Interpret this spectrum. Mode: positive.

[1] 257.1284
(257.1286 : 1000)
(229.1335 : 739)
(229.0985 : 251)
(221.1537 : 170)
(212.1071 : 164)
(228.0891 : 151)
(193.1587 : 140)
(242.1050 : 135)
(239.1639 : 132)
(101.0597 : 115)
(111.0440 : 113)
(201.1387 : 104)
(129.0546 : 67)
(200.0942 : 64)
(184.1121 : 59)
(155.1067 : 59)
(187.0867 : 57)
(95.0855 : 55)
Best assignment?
The ion is C15H17N2O2+. RT = 440 s.
Peaks: 95.0855 = C7H11+ (loss of C8H6N2O2); 101.0597 = C5H9O2+ (loss of C10H8N2); 111.0440 = C6H7O2+ (loss of C9H10N2); 184.1121 = C13H14N+ (loss of C2H3NO2); 187.0867 = C11H11N2O+ (loss of C4H6O); 201.1387 = C13H17N2+ (loss of C2O2); 212.1071 = C14H14NO+ (loss of CH3NO); 228.0891 = C13H12N2O2+•; 229.1335 = C14H17N2O+ (loss of CO); 242.1050 = C14H14N2O2+•; 257.1286 = C15H17N2O2+ precursor

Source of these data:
Source given for the study: environmental samples
Instrument: Q Exactive
Study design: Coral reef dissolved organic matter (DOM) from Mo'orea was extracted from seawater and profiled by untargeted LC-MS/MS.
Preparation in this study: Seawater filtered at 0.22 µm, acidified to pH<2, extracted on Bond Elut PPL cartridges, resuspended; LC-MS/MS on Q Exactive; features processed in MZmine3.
Material: seawater DOM (PPL extract)
Setting: coral reef, Mo'orea
Method: Q Exactive LC-MS/MS, PPL extract
Title: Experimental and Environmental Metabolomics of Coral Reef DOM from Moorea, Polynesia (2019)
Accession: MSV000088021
